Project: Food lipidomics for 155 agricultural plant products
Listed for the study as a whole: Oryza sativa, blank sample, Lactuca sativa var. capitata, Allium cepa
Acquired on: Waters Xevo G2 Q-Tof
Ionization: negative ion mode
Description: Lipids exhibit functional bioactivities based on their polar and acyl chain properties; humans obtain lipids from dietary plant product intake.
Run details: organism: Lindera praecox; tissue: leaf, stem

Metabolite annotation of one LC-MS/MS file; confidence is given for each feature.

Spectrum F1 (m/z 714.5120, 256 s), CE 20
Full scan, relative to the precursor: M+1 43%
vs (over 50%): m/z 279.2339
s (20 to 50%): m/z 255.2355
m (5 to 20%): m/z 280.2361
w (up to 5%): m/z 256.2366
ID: Fragment formulas: 279.2339 C18H31O2-, 255.2355 C16H31O2-. C39H73NO8P-; most likely C39H74NO8P as [M-H]-. No structure assigned.

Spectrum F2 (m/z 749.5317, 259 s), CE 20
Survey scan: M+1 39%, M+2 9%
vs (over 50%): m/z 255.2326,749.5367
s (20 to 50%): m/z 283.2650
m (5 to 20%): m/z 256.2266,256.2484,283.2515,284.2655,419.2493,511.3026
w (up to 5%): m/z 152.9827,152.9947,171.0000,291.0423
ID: Assigned ions: 511.3026 C24H48O9P-, 283.2650 C18H35O2-, 255.2326 C16H31O2-. PG 16:0_18:0, C40H79O10P, [M-H]-; phosphatidylglycerol (or its isomer BMP) by its class-specific fragments.

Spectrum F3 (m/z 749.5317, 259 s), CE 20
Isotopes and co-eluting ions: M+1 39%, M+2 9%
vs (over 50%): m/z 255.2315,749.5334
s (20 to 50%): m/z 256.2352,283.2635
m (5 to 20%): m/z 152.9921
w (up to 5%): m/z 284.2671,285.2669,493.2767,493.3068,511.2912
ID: Fragment formulas: 283.2635 C18H35O2-, 255.2315 C16H31O2-. C40H78O10P-; most likely C40H79O10P as [M-H]-. No structure assigned.

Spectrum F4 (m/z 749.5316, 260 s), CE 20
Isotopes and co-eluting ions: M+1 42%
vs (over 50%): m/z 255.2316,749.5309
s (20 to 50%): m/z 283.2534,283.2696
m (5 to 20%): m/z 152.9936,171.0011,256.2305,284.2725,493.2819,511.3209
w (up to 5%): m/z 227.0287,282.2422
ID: PG 34:0, C40H79O10P, [M-H]- (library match).

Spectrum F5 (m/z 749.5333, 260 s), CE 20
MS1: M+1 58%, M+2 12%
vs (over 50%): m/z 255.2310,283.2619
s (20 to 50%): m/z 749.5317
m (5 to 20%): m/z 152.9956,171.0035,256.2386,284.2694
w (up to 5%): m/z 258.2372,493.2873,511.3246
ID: Assigned ions: 283.2619 C18H35O2-, 255.2310 C16H31O2-. Lipid: PG 16:0_18:0 (C40H79O10P, [M-H]-). Branching and the place of the chain on the backbone are not determined.

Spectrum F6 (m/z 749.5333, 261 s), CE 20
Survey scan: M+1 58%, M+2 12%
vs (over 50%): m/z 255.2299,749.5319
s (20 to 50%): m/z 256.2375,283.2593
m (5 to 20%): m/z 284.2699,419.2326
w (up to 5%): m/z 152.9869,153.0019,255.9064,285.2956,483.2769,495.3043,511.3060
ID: Main product ions: 255.2299 C16H31O2-, 153.0019 C3H5O7-. C40H78O10P-; most likely C40H79O10P as [M-H]-. No structure assigned. Class: Glycerophospholipids.

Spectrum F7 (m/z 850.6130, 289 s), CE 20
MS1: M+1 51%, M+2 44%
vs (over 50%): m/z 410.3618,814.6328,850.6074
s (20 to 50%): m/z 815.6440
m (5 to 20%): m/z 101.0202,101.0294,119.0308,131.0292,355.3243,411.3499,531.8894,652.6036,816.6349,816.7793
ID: Peaks explained: 814.6328 C46H88NO10-, 652.6036 C44H78NO2-, 410.3618 C25H48NO3-. [M+Cl]- of HexCer 40:1;O4, C46H89NO10.

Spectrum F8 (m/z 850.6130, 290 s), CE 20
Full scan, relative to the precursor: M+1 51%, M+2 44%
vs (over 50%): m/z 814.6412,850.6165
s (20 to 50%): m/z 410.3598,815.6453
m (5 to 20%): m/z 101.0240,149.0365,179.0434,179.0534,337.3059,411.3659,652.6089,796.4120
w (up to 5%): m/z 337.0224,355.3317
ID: [M+Cl]- of HexCer 40:1;O4, C46H89NO10.

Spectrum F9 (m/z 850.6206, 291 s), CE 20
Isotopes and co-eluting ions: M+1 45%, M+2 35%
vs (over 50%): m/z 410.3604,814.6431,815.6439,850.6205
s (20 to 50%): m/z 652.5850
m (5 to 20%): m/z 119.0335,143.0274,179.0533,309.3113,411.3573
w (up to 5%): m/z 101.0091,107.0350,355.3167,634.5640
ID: Fragment formulas: 814.6431 C46H88NO10-, 410.3604 C25H48NO3-. [M+Cl]- of HexCer 40:1;O4, C46H89NO10.

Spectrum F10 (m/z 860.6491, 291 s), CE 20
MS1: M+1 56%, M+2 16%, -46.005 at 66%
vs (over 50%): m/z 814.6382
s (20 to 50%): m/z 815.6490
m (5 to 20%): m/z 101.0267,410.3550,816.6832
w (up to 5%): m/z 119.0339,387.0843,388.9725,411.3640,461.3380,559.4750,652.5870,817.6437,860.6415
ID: Peaks explained: 814.6382 C46H88NO10-, 411.3640 C29H47O-, 119.0339 C4H7O4-. [M+HCOO]- of C46H89NO10. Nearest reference: HexCer 40:1;O4; the fit is partial.

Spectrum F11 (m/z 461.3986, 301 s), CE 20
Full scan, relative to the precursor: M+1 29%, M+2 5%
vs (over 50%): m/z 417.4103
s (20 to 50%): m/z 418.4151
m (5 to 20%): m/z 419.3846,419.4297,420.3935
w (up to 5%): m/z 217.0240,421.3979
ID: Fragment formulas: 419.3846 C28H51O2-, 417.4103 C29H53O-. C30H53O3-; most likely C30H54O3 as [M-H]-. No structure assigned.
Candidates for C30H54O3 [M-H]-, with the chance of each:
- CCCCCCCCCCCCCCCCCCCCCCCCCc1cc(O)cc(=O)o1 (in silico) (14%)
- none of these (86%)

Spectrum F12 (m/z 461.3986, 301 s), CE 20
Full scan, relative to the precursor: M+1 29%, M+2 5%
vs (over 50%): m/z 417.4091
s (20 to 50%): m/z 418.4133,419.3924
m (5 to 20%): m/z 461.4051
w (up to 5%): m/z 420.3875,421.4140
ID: Peaks explained: 419.3924 C28H51O2-, 417.4091 C29H53O-. C30H53O3-; most likely C30H54O3 as [M-H]-. No structure assigned.
Candidates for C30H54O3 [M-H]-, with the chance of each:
- CCCCCCCCCCCCCCCCCCCCCCCCCc1cc(O)cc(=O)o1 (in silico) (14%)
- none of these (86%)

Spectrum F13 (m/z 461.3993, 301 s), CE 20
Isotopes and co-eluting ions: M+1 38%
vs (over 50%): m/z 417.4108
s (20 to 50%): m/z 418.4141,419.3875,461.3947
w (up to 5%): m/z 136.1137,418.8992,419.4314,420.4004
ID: Peaks explained: 419.3875 C28H51O2-, 417.4108 C29H53O-. C30H53O3-; most likely C30H54O3 as [M-H]-. No structure assigned.
Candidates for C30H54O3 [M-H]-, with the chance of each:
- CCCCCCCCCCCCCCCCCCCCCCCCCc1cc(O)cc(=O)o1 (in silico) (14%)
- none of these (86%)

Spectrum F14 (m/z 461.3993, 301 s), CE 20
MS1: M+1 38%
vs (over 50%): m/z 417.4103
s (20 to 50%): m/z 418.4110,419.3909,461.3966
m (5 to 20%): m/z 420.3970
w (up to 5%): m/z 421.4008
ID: Peaks explained: 419.3909 C28H51O2-, 417.4103 C29H53O-. C30H53O3-; most likely C30H54O3 as [M-H]-. No structure assigned.
Candidates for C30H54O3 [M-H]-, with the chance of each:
- CCCCCCCCCCCCCCCCCCCCCCCCCc1cc(O)cc(=O)o1 (in silico) (14%)
- none of these (86%)

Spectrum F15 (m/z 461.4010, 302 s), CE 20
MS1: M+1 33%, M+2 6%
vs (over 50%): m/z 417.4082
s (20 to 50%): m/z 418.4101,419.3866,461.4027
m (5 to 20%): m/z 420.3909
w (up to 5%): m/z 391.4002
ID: Fragments: 419.3866 C28H51O2-, 417.4082 C29H53O-. C30H53O3-; most likely C30H54O3 as [M-H]-. No structure assigned.
Candidates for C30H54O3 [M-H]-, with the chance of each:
- CCCCCCCCCCCCCCCCCCCCCCCCCc1cc(O)cc(=O)o1 (in silico) (14%)
- none of these (86%)

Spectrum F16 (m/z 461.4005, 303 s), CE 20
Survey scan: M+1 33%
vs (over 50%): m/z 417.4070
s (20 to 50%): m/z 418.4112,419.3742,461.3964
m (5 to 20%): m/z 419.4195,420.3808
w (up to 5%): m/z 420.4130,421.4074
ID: C30H53O3-; most likely C30H54O3 as [M-H]-. No structure assigned.
Candidates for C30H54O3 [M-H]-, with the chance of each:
- CCCCCCCCCCCCCCCCCCCCCCCCCc1cc(O)cc(=O)o1 (in silico) (19%)
- none of these (81%)

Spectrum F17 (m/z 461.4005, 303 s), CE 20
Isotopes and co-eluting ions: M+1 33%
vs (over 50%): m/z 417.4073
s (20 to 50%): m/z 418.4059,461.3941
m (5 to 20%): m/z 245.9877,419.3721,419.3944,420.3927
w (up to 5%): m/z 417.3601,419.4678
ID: C30H53O3-; most likely C30H54O3 as [M-H]-. No structure assigned.
Candidates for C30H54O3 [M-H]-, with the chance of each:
- CCCCCCCCCCCCCCCCCCCCCCCCCc1cc(O)cc(=O)o1 (in silico) (19%)
- none of these (81%)

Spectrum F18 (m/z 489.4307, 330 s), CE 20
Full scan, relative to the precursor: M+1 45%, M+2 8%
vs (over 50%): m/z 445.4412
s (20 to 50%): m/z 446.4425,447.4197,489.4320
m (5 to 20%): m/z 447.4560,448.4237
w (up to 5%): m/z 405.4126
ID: Assigned ions: 447.4197 C30H55O2-, 445.4412 C31H57O-. C32H57O3-; most likely C32H58O3 as [M-H]-. No structure assigned. Class: Pyrans.
Candidates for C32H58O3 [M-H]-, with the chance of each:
- CCCCCCCCCCCCCCCCCCCCCCCCCCCc1cc(O)cc(=O)o1 (in silico) (15%)
- isotenuifolide, C=C1OC(=O)C(=CCCCCCCCCCCCCCCCCCCCCCCCCCC)C1O (3%)
- none of these (82%)

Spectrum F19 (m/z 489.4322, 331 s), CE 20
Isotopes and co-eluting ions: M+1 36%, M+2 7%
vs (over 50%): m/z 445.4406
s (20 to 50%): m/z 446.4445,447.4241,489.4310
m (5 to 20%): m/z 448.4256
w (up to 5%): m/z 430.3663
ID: Main product ions: 447.4241 C30H55O2-, 445.4406 C31H57O-. C32H57O3-; most likely C32H58O3 as [M-H]-. No structure assigned.
Candidates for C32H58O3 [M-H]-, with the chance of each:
- CCCCCCCCCCCCCCCCCCCCCCCCCCCc1cc(O)cc(=O)o1 (in silico) (15%)
- isotenuifolide, C=C1OC(=O)C(=CCCCCCCCCCCCCCCCCCCCCCCCCCC)C1O (3%)
- none of these (82%)

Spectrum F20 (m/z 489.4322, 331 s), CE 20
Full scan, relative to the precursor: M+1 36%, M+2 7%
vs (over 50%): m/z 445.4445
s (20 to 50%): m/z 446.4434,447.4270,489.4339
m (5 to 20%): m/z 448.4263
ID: C32H57O3-; most likely C32H58O3 as [M-H]-. No structure assigned. Class: Pyrans.
Candidates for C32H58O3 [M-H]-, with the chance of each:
- CCCCCCCCCCCCCCCCCCCCCCCCCCCc1cc(O)cc(=O)o1 (in silico) (15%)
- isotenuifolide, C=C1OC(=O)C(=CCCCCCCCCCCCCCCCCCCCCCCCCCC)C1O (3%)
- none of these (82%)

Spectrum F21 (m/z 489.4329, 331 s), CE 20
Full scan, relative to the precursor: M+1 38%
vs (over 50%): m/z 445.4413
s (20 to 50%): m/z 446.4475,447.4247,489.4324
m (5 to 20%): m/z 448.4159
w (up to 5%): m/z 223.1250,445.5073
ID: Peaks explained: 447.4247 C30H55O2-, 445.4413 C31H57O-. C32H57O3-; most likely C32H58O3 as [M-H]-. No structure assigned.
Candidates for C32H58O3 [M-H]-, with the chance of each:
- CCCCCCCCCCCCCCCCCCCCCCCCCCCc1cc(O)cc(=O)o1 (in silico) (15%)
- isotenuifolide, C=C1OC(=O)C(=CCCCCCCCCCCCCCCCCCCCCCCCCCC)C1O (3%)
- none of these (82%)

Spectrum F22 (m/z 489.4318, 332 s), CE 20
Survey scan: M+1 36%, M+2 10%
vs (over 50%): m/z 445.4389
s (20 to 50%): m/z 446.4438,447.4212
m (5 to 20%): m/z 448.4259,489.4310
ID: Fragment formulas: 447.4212 C30H55O2-, 445.4389 C31H57O-. C32H57O3-; most likely C32H58O3 as [M-H]-. No structure assigned.
Candidates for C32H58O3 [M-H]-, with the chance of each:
- CCCCCCCCCCCCCCCCCCCCCCCCCCCc1cc(O)cc(=O)o1 (in silico) (15%)
- isotenuifolide, C=C1OC(=O)C(=CCCCCCCCCCCCCCCCCCCCCCCCCCC)C1O (3%)
- none of these (82%)

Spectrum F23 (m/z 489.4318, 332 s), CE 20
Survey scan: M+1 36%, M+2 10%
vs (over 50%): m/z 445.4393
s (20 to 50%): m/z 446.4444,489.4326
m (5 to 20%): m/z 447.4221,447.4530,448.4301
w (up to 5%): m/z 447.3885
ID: Fragment formulas: 447.4221 C30H55O2-, 447.3885 C29H51O3-, 445.4393 C31H57O-. C32H57O3-; most likely C32H58O3 as [M-H]-. No structure assigned.
Candidates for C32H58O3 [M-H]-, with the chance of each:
- CCCCCCCCCCCCCCCCCCCCCCCCCCCc1cc(O)cc(=O)o1 (in silico) (15%)
- isotenuifolide, C=C1OC(=O)C(=CCCCCCCCCCCCCCCCCCCCCCCCCCC)C1O (3%)
- none of these (82%)

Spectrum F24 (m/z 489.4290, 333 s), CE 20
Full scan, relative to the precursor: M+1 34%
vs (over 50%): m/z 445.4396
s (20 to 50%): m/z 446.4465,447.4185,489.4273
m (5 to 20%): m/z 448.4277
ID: Fragment formulas: 447.4185 C30H55O2-, 445.4396 C31H57O-. C32H57O3-; most likely C32H58O3 as [M-H]-. No structure assigned.
Candidates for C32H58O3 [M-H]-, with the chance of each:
- CCCCCCCCCCCCCCCCCCCCCCCCCCCc1cc(O)cc(=O)o1 (in silico) (15%)
- isotenuifolide, C=C1OC(=O)C(=CCCCCCCCCCCCCCCCCCCCCCCCCCC)C1O (3%)
- none of these (82%)

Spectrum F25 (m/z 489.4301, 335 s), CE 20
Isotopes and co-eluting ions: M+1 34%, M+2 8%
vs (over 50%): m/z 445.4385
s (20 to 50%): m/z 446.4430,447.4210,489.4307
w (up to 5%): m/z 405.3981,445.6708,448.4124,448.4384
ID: Main product ions: 447.4210 C30H55O2-, 445.4385 C31H57O-. C32H57O3-; most likely C32H58O3 as [M-H]-. No structure assigned. Class: Pyrans.
Candidates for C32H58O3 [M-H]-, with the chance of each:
- CCCCCCCCCCCCCCCCCCCCCCCCCCCc1cc(O)cc(=O)o1 (in silico) (15%)
- isotenuifolide, C=C1OC(=O)C(=CCCCCCCCCCCCCCCCCCCCCCCCCCC)C1O (3%)
- none of these (82%)

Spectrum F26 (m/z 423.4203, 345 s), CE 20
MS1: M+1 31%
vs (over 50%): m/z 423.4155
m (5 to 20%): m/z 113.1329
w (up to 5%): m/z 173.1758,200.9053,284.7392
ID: The ion is C28H55O2-.
Candidates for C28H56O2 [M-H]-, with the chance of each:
- octacosanoate, CCCCCCCCCCCCCCCCCCCCCCCCCCCC(=O)O (11%)
- none of these (89%)

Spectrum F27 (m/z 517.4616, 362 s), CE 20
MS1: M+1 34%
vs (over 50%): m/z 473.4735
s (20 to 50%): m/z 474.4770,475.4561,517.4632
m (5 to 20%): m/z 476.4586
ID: C34H61O3-; most likely C34H62O3 as [M-H]-. No structure assigned. Class: Pyrans.
Candidates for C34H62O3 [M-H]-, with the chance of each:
- CCCCCCCCCCCCCCCCCCCCCCCCCCCCCc1cc(O)cc(=O)o1 (in silico) (13%)
- CCCCCCCCCCCCCCCCCCCCCCCCCCC(C)Cc1cc(O)cc(=O)o1 (in silico) (3%)
- none of these (84%)

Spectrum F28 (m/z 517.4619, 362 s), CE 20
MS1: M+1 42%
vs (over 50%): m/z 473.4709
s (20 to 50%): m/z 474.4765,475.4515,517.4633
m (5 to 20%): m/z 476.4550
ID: Fragment formulas: 475.4515 C32H59O2-, 473.4709 C33H61O-. C34H61O3-; most likely C34H62O3 as [M-H]-. No structure assigned. Class: Pyrans.
Candidates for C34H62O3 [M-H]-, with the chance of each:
- CCCCCCCCCCCCCCCCCCCCCCCCCCCCCc1cc(O)cc(=O)o1 (in silico) (13%)
- CCCCCCCCCCCCCCCCCCCCCCCCCCC(C)Cc1cc(O)cc(=O)o1 (in silico) (3%)
- none of these (84%)

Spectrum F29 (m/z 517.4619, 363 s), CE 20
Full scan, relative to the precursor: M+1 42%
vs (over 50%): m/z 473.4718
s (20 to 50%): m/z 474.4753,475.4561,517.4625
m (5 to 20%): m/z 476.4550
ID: Peaks explained: 475.4561 C32H59O2-, 473.4718 C33H61O-. C34H61O3-; most likely C34H62O3 as [M-H]-. No structure assigned.
Candidates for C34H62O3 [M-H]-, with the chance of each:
- CCCCCCCCCCCCCCCCCCCCCCCCCCCCCc1cc(O)cc(=O)o1 (in silico) (13%)
- CCCCCCCCCCCCCCCCCCCCCCCCCCC(C)Cc1cc(O)cc(=O)o1 (in silico) (3%)
- none of these (84%)

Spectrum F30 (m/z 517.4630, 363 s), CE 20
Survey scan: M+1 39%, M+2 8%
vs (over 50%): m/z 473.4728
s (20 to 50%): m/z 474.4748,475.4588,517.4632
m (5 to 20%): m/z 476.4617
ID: C34H61O3-; most likely C34H62O3 as [M-H]-. No structure assigned.
Candidates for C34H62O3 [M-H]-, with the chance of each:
- CCCCCCCCCCCCCCCCCCCCCCCCCCCCCc1cc(O)cc(=O)o1 (in silico) (13%)
- CCCCCCCCCCCCCCCCCCCCCCCCCCC(C)Cc1cc(O)cc(=O)o1 (in silico) (3%)
- none of these (84%)
